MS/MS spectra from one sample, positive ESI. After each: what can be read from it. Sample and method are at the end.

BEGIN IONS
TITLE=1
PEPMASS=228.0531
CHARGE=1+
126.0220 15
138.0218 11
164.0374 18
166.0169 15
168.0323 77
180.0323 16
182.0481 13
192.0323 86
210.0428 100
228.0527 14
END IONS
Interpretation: Ion formula C6H14NO6S+; adduct and structure open. This ion alone may not settle the call. Confidence 0.95. Retention time: 92 s. Collision energy 30.
Peaks: m/z 228.0527 C6H14NO6S+ precursor | m/z 210.0428 C6H12NO5S+ | m/z 192.0323 C6H10NO4S+ | m/z 182.0481 C5H12NO4S+ | m/z 180.0323 C5H10NO4S+ | m/z 168.0323 C4H10NO4S+ | m/z 166.0169 C4H8NO4S+ | m/z 164.0374 C5H10NO3S+ | m/z 138.0218 C3H8NO3S+ | m/z 126.0220 C2H8NO3S+

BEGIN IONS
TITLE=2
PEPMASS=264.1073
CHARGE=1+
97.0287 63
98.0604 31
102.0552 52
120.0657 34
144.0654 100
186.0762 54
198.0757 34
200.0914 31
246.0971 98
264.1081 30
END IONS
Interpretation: Ion formula C10H18NO7+; adduct and structure open. Confidence 0.98. Retention time: 93 s. Collision energy 30.
Peaks: m/z 264.1081 C10H18NO7+ precursor | m/z 246.0971 C10H16NO6+ | m/z 200.0914 C9H14NO4+ | m/z 198.0757 C9H12NO4+ | m/z 186.0762 C8H12NO4+ | m/z 144.0654 C6H10NO3+ | m/z 120.0657 C4H10NO3+ | m/z 102.0552 C4H8NO2+ | m/z 98.0604 C5H8NO+ | m/z 97.0287 C5H5O2+

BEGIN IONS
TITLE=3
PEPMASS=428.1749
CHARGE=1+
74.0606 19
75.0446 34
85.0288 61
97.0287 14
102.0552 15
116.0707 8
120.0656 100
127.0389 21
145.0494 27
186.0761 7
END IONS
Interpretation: C16H30NO12+; most likely C16H29NO12 as [M+H]+. No structure assigned. Likely class: Organooxygen compounds. Confidence 0.95. Retention time: 98 s. Collision energy 30.
Peaks: m/z 186.0761 C8H12NO4+ | m/z 145.0494 C6H9O4+ | m/z 127.0389 C6H7O3+ | m/z 120.0656 C4H10NO3+ | m/z 116.0707 C5H10NO2+ | m/z 102.0552 C4H8NO2+ | m/z 97.0287 C5H5O2+ | m/z 85.0288 C4H5O2+ | m/z 75.0446 C3H7O2+ | m/z 74.0606 C3H8NO+
Ranked candidates for C16H29NO12 [M+H]+: CC(OC1OC(C)C(O)C(OC2OC(CO)C(O)C(O)C2O)C1O)C(N)C(=O)O, p=6% | CC(OC1OC(C)C(O)C(O)C1OC1OC(CO)C(O)C(O)C1O)C(N)C(=O)O (in silico), p=5% | other, p=89%

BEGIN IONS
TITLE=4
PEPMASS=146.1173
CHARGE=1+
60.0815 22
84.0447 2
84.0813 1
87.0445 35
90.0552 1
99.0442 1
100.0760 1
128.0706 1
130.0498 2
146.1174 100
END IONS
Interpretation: Ion formula C7H16NO2+; adduct and structure open. Confidence 1.00. Retention time: 96 s. Collision energy 30.
Peaks: m/z 146.1174 C7H16NO2+ precursor | m/z 87.0445 C4H7O2+ | m/z 84.0447 C4H6NO+ | m/z 60.0815 C3H10N+

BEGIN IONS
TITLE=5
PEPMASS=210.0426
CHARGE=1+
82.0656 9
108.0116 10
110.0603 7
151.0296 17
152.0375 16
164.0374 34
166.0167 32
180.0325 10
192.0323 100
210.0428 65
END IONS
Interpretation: Ion formula C6H12NO5S+; adduct and structure open. Confidence 0.97. Retention time: 92 s. Collision energy 30.
Peaks: m/z 210.0428 C6H12NO5S+ precursor | m/z 192.0323 C6H10NO4S+ | m/z 180.0325 C5H10NO4S+ | m/z 166.0167 C4H8NO4S+ | m/z 164.0374 C5H10NO3S+ | m/z 152.0375 C4H10NO3S+ | m/z 110.0603 C6H8NO+ | m/z 108.0116 C2H6NO2S+ | m/z 82.0656 C5H8N+

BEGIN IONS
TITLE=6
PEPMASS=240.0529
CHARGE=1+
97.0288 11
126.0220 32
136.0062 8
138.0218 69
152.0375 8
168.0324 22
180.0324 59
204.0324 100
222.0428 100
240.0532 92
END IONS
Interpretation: Ion formula C7H14NO6S+; adduct and structure open. Confidence 0.97. Retention time: 91 s. Collision energy 30.
Peaks: m/z 240.0532 C7H14NO6S+ precursor | m/z 222.0428 C7H12NO5S+ | m/z 204.0324 C7H10NO4S+ | m/z 180.0324 C5H10NO4S+ | m/z 168.0324 C4H10NO4S+ | m/z 152.0375 C4H10NO3S+ | m/z 138.0218 C3H8NO3S+ | m/z 136.0062 C3H6NO3S+ | m/z 126.0220 C2H8NO3S+ | m/z 97.0288 C5H5O2+
Ranked candidates for C7H15NO7S [M+H-H2O]+: O=CC(O)C(O)C(O)CNCCS(=O)(=O)O (in silico), p=22% | other, p=78%

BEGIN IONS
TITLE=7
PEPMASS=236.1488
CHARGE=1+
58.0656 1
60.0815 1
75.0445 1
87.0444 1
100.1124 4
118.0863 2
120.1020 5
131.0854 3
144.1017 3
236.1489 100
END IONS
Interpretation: Ion formula C10H22NO5+; adduct and structure open. Confidence 0.95. Retention time: 95 s. Collision energy 30.
Peaks: m/z 236.1489 C10H22NO5+ precursor | m/z 144.1017 C7H14NO2+ | m/z 120.1020 C5H14NO2+ | m/z 118.0863 C5H12NO2+ | m/z 100.1124 C6H14N+ | m/z 87.0444 C4H7O2+ | m/z 75.0445 C3H7O2+ | m/z 60.0815 C3H10N+ | m/z 58.0656 C3H8N+

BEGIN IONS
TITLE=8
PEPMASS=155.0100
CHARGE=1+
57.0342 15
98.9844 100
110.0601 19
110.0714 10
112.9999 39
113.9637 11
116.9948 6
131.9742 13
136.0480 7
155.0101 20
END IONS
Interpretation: Ion formula C3H8O5P+; adduct and structure open. Confidence 0.98. Retention time: 96 s. Collision energy 30.
Peaks: m/z 155.0101 C3H8O5P+ precursor | m/z 116.9948 H6O5P+ | m/z 112.9999 CH6O4P+ | m/z 98.9844 H4O4P+ | m/z 57.0342 C3H5O+

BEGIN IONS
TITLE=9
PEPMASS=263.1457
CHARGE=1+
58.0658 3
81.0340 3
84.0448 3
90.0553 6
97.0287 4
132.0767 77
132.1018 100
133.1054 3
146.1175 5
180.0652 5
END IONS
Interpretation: Ion formula C8H19N6O4+; adduct and structure open. Likely class: Carboxylic acids and derivatives. Confidence 0.96. Retention time: 97 s. Collision energy 30.
Peaks: m/z 132.0767 C4H10N3O2+ | m/z 90.0553 C3H8NO2+

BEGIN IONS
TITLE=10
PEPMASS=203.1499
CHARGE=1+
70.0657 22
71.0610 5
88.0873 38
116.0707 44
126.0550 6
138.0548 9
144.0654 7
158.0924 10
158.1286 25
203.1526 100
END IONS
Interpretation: Putatively N,N-dimethylarginine (C8H18N4O2, [M+H]+): CN(C)C(=N)NCCCC(N)C(=O)O. (Organic acids and derivatives > Carboxylic acids and derivatives). Retention time: 95 s. Collision energy 30.
Peaks: m/z 203.1526 C8H19N4O2+ precursor | m/z 158.1286 C7H16N3O+ | m/z 158.0924 C6H12N3O2+ | m/z 116.0707 C5H10NO2+ (piece *CCCC(N)C(=O)O) | m/z 88.0873 C3H10N3+ | m/z 71.0610 C3H7N2+ | m/z 70.0657 C4H8N+

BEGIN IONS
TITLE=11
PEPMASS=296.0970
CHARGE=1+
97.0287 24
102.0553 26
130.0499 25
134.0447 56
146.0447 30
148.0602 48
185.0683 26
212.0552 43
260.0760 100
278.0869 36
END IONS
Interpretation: C10H18NO9+; most likely C10H17NO9 as [M+H]+. No structure assigned. Likely class: Carboxylic acids and derivatives. Confidence 1.00. Retention time: 91 s. Collision energy 30.
Peaks: m/z 278.0869 C10H16NO8+ | m/z 260.0760 C10H14NO7+ | m/z 212.0552 C9H10NO5+ | m/z 185.0683 C8H11NO4+• | m/z 148.0602 C5H10NO4+ | m/z 146.0447 C5H8NO4+ | m/z 134.0447 C4H8NO4+ | m/z 130.0499 C5H8NO3+ | m/z 102.0553 C4H8NO2+ | m/z 97.0287 C5H5O2+

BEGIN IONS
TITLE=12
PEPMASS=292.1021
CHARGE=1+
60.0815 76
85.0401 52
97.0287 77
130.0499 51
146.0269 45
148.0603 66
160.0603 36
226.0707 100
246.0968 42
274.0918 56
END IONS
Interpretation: Ion formula C11H18NO8+; adduct and structure open. Likely class: Carboxylic acids and derivatives. Confidence 1.00. Retention time: 93 s. Collision energy 30.
Peaks: m/z 274.0918 C11H16NO7+ | m/z 246.0968 C10H16NO6+ | m/z 226.0707 C10H12NO5+ | m/z 160.0603 C6H10NO4+ | m/z 148.0603 C5H10NO4+ | m/z 130.0499 C5H8NO3+ | m/z 97.0287 C5H5O2+ | m/z 60.0815 C3H10N+

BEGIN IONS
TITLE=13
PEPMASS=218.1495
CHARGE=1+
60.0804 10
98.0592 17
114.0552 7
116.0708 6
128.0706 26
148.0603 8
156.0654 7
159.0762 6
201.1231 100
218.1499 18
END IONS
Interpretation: [M]+ of C9H20N3O3. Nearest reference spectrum 1-carboxy-1-(trimethyl-l4-azaneyl)-4-ureidobutan-1-ylium, OC(=O)C(CCCNC(N)=O)[N+](C)(C)C; the fit is partial, so an isomer is as likely. Retention time: 99 s. Collision energy 30.
Peaks: m/z 218.1499 C9H20N3O3+ precursor | m/z 201.1231 C9H17N2O3+ | m/z 159.0762 C6H11N2O3+ | m/z 116.0708 C5H10NO2+ | m/z 114.0552 C5H8NO2+ | m/z 60.0804 C3H10N+

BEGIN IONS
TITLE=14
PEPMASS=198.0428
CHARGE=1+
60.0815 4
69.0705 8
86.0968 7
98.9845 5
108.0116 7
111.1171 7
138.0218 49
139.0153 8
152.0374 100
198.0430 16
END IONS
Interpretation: C5H12NO5S+; most likely C5H11NO5S as [M+H]+. No structure assigned. Confidence 0.96. Retention time: 94 s. Collision energy 30.
Peaks: m/z 198.0430 C5H12NO5S+ precursor | m/z 152.0374 C4H10NO3S+ | m/z 138.0218 C3H8NO3S+ | m/z 108.0116 C2H6NO2S+ | m/z 69.0705 C5H9+ | m/z 60.0815 C3H10N+
Ranked candidates for C5H11NO5S [M+H]+: Tauropine, CC(NCCS(=O)(=O)O)C(=O)O, p=22% | other, p=78%

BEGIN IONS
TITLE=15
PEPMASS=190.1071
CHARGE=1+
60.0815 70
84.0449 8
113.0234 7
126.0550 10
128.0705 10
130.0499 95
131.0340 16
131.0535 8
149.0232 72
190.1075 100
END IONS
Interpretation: Ion formula C8H16NO4+; adduct and structure open. Confidence 0.99. Retention time: 94 s. Collision energy 30.
Peaks: m/z 190.1075 C8H16NO4+ precursor | m/z 131.0340 C5H7O4+ | m/z 130.0499 C5H8NO3+ | m/z 128.0705 C6H10NO2+ | m/z 126.0550 C6H8NO2+ | m/z 113.0234 C5H5O3+ | m/z 84.0449 C4H6NO+ | m/z 60.0815 C3H10N+

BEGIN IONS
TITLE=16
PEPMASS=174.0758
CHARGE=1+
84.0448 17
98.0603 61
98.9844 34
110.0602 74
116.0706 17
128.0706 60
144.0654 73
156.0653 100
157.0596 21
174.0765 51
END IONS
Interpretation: Ion formula C7H12NO4+; adduct and structure open. Confidence 0.99. Retention time: 95 s. Collision energy 30.
Peaks: m/z 174.0765 C7H12NO4+ precursor | m/z 156.0653 C7H10NO3+ | m/z 144.0654 C6H10NO3+ | m/z 128.0706 C6H10NO2+ | m/z 116.0706 C5H10NO2+ | m/z 110.0602 C6H8NO+ | m/z 98.0603 C5H8NO+ | m/z 84.0448 C4H6NO+

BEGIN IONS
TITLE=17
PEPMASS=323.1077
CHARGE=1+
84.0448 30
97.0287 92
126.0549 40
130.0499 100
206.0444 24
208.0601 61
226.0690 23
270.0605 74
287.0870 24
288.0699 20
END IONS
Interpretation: C11H19N2O9+; most likely C11H18N2O9 as [M+H]+. No structure assigned. Likely class: Carboxylic acids and derivatives. Confidence 0.92. Retention time: 93 s. Collision energy 30.
Peaks: m/z 287.0870 C11H15N2O7+ | m/z 270.0605 C11H12NO7+ | m/z 208.0601 C10H10NO4+ | m/z 206.0444 C10H8NO4+ | m/z 130.0499 C5H8NO3+ | m/z 126.0549 C6H8NO2+ | m/z 97.0287 C5H5O2+ | m/z 84.0448 C4H6NO+

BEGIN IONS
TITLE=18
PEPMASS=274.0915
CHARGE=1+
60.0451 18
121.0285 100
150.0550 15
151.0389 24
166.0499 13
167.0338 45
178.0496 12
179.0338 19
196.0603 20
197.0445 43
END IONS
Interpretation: C11H16NO7+; most likely C11H19NO9 as [M+H-2H2O]+. No structure assigned. Likely class: Organooxygen compounds. Confidence 0.89. Retention time: 98 s. Collision energy 30.
Peaks: m/z 197.0445 C9H9O5+ | m/z 196.0603 C9H10NO4+ | m/z 179.0338 C9H7O4+ | m/z 178.0496 C9H8NO3+ | m/z 167.0338 C8H7O4+ | m/z 166.0499 C8H8NO3+ | m/z 151.0389 C8H7O3+ | m/z 150.0550 C8H8NO2+ | m/z 121.0285 C7H5O2+ | m/z 60.0451 C2H6NO+
Ranked candidates: N-acetylneuraminate, CC(=O)NC1C(O)CC(O)(C(=O)O)OC1C(O)C(O)CO as [M+H-2H2O]+, p=30% | 5-N-Acetyl-2-deoxy-2,3-didehydro-neuraminic acid, CC(=O)NC1C(O)C=C(C(=O)O)OC1C(O)C(O)CO as [M+H-H2O]+, p=21% | N-acetyl-2,7-anhydro-alpha-neuraminic acid, CC(=O)NC1C(O)CC2(C(=O)O)OC(C(O)CO)C1O2 as [M+H-H2O]+, p=4% | CC(=O)NC1C2CC(O)(OC1C(O)C(O)CO)C(=O)O2 as [M+H-H2O]+, p=4% | other, p=41%

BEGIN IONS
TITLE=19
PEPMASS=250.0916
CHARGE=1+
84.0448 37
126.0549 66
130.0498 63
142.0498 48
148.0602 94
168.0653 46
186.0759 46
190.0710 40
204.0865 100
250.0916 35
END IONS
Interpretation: C9H16NO7+; most likely C9H15NO7 as [M+H]+. No structure assigned. Likely class: Carboxylic acids and derivatives. Confidence 0.90. Retention time: 93 s. Collision energy 30.
Peaks: m/z 250.0916 C9H16NO7+ precursor | m/z 204.0865 C8H14NO5+ | m/z 190.0710 C7H12NO5+ | m/z 186.0759 C8H12NO4+ | m/z 168.0653 C8H10NO3+ | m/z 148.0602 C5H10NO4+ | m/z 142.0498 C6H8NO3+ | m/z 130.0498 C5H8NO3+ | m/z 126.0549 C6H8NO2+ | m/z 84.0448 C4H6NO+
Ranked candidates for C9H15NO7 [M+H]+: O=C(O)CCC(NCCC(O)C(=O)O)C(=O)O (in silico), p=15% | CC(N=CC1(O)OCC(O)C(O)C1O)C(=O)O, p=3% | O=C(O)CCC(NCC(O)CC(=O)O)C(=O)O (in silico), p=3% | other, p=79%

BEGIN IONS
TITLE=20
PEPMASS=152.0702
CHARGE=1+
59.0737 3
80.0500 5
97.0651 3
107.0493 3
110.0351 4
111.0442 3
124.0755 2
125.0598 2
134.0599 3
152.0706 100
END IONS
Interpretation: Ion formula C8H10NO2+; adduct and structure open. Confidence 0.99. Retention time: 98 s. Collision energy 30.
Peaks: m/z 152.0706 C8H10NO2+ precursor | m/z 134.0599 C8H8NO+ | m/z 125.0598 C7H9O2+ | m/z 124.0755 C7H10NO+ | m/z 111.0442 C6H7O2+ | m/z 107.0493 C7H7O+ | m/z 97.0651 C6H9O+ | m/z 80.0500 C5H6N+

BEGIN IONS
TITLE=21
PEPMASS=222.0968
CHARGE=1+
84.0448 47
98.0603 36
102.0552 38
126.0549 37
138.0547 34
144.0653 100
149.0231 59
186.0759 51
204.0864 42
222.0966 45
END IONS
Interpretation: C8H16NO6+; most likely C8H15NO6 as [M+H]+. No structure assigned. Confidence 0.96. Retention time: 96 s. Collision energy 30.
Peaks: m/z 222.0966 C8H16NO6+ precursor | m/z 204.0864 C8H14NO5+ | m/z 186.0759 C8H12NO4+ | m/z 144.0653 C6H10NO3+ | m/z 138.0547 C7H8NO2+ | m/z 126.0549 C6H8NO2+ | m/z 102.0552 C4H8NO2+ | m/z 98.0603 C5H8NO+ | m/z 84.0448 C4H6NO+

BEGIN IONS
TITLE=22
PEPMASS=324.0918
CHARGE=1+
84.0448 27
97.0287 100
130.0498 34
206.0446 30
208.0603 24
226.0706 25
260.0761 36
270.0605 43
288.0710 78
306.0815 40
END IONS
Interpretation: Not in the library, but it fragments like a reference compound (O=CC(NC(CCC(=O)O)C(=O)O)C(O)C(O)C(O)CO) offset by +13.9793 = +O -H2. Ion C11H18NO10+, neutral C11H17NO10. The scaffold is a hypothesis. Retention time: 95 s. Collision energy 30.
Peaks: m/z 306.0815 C11H16NO9+ | m/z 288.0710 C11H14NO8+ | m/z 270.0605 C11H12NO7+ | m/z 260.0761 C10H14NO7+ | m/z 226.0706 C10H12NO5+ | m/z 208.0603 C10H10NO4+ | m/z 206.0446 C10H8NO4+ | m/z 130.0498 C5H8NO3+ | m/z 97.0287 C5H5O2+ | m/z 84.0448 C4H6NO+

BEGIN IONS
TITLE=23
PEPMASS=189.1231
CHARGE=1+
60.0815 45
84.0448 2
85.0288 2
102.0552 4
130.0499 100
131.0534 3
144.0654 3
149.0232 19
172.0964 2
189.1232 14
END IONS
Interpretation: Ion formula C8H17N2O3+; adduct and structure open. Confidence 1.00. Retention time: 95 s. Collision energy 30.
Peaks: m/z 189.1232 C8H17N2O3+ precursor | m/z 130.0499 C5H8NO3+ | m/z 102.0552 C4H8NO2+ | m/z 60.0815 C3H10N+
Ranked candidates for C8H16N2O3 [M+H]+: DIBOA tetrahexose, C[N+](C)(C)C(CCC(N)=O)C(=O)[O-], p=23% | (3-carboxy-2-formamidopropyl)-trimethylazanium, C[N+](C)(C)CC(CC(=O)[O-])NC=O, p=4% | other, p=73%

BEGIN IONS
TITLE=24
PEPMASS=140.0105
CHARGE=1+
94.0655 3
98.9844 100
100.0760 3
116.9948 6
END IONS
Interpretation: Ion formula C2H7NO4P+; adduct and structure open. Confidence 0.99. Retention time: 95 s. Collision energy 30.
Peaks: m/z 98.9844 H4O4P+

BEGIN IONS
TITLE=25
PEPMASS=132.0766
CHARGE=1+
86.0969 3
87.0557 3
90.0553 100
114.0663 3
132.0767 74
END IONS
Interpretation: Ion formula C4H10N3O2+; adduct and structure open. Likely class: Carboxylic acids and derivatives. Confidence 1.00. Retention time: 94 s. Collision energy 30.
Peaks: m/z 132.0767 C4H10N3O2+ precursor | m/z 90.0553 C3H8NO2+

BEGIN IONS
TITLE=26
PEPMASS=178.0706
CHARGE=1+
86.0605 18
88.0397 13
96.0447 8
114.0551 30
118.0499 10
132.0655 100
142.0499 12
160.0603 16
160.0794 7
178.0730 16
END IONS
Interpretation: C6H12NO5+; most likely C6H11NO5 as [M+H]+. No structure assigned. Likely class: Carboxylic acids and derivatives. Confidence 0.95. Retention time: 91 s. Collision energy 30.
Peaks: m/z 178.0730 C6H12NO5+ precursor | m/z 160.0603 C6H10NO4+ | m/z 142.0499 C6H8NO3+ | m/z 132.0655 C5H10NO3+ | m/z 118.0499 C4H8NO3+ | m/z 114.0551 C5H8NO2+ | m/z 96.0447 C5H6NO+ | m/z 88.0397 C3H6NO2+ | m/z 86.0605 C4H8NO+

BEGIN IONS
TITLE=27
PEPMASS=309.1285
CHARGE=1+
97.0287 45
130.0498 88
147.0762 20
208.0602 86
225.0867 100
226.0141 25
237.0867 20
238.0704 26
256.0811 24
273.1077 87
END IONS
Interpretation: C11H21N2O8+; most likely C11H20N2O8 as [M+H]+. No structure assigned. Likely class: Carboxylic acids and derivatives. Confidence 0.98. Retention time: 90 s. Collision energy 30.
Peaks: m/z 273.1077 C11H17N2O6+ | m/z 256.0811 C11H14NO6+ | m/z 237.0867 C11H13N2O4+ | m/z 225.0867 C10H13N2O4+ | m/z 208.0602 C10H10NO4+ | m/z 147.0762 C5H11N2O3+ | m/z 130.0498 C5H8NO3+ | m/z 97.0287 C5H5O2+
Ranked candidates for C11H20N2O8 [M+H]+: NC(=O)CCC(NCC(=O)C(O)C(O)C(O)CO)C(=O)O, p=45% | NC(=O)CCC(NC(C=O)C(O)C(O)C(O)CO)C(=O)O (in silico), p=3% | other, p=52%

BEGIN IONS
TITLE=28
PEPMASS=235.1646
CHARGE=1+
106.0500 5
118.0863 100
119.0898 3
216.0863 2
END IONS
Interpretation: Ion formula C10H23N2O4+; adduct and structure open. Confidence 0.96. Retention time: 92 s. Collision energy 30.
Peaks: m/z 118.0863 C5H12NO2+ | m/z 106.0500 C3H8NO3+

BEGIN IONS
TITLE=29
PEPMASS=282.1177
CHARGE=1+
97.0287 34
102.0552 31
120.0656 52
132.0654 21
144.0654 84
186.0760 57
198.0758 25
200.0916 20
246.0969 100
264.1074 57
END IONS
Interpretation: C10H20NO8+; most likely C10H19NO8 as [M+H]+. No structure assigned. Confidence 0.99. Retention time: 92 s. Collision energy 30.
Peaks: m/z 264.1074 C10H18NO7+ | m/z 246.0969 C10H16NO6+ | m/z 200.0916 C9H14NO4+ | m/z 198.0758 C9H12NO4+ | m/z 186.0760 C8H12NO4+ | m/z 144.0654 C6H10NO3+ | m/z 132.0654 C5H10NO3+ | m/z 120.0656 C4H10NO3+ | m/z 102.0552 C4H8NO2+ | m/z 97.0287 C5H5O2+
Ranked candidates for C10H19NO8 [M+H]+: CC(O)C(NCC1(O)OCC(O)C(O)C1O)C(=O)O, p=9% | CC(O)C(NCC(=O)C(O)C(O)C(O)CO)C(=O)O, p=6% | CC(O)C(NC(C=O)C(O)C(O)C(O)CO)C(=O)O (in silico), p=6% | N-(1-Deoxy-1-fructosyl)threonine, CC(O)C(NCC1(O)OC(CO)C(O)C1O)C(=O)O, p=4% | other, p=75%

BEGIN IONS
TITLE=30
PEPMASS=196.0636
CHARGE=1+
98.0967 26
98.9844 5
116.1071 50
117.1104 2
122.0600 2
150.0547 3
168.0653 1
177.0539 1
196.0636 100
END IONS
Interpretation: C6H14NO4S+; most likely C6H13NO4S as [M+H]+. No structure assigned. Confidence 0.91. Retention time: 95 s. Collision energy 30.
Peaks: m/z 196.0636 C6H14NO4S+ precursor | m/z 116.1071 C6H14NO+ | m/z 98.0967 C6H12N+

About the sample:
Source: Mus musculus
Mass spectrometer: Thermo Q Exactive Orbitrap
Study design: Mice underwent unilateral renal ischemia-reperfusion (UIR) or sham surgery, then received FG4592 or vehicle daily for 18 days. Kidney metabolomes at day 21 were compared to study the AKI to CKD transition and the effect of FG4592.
Method: positive mode
Strain: C57BL/6
Material: kidney
Time: day 21 after surgery
Treatment: unilateral ischemia-reperfusion (UIR)
Title: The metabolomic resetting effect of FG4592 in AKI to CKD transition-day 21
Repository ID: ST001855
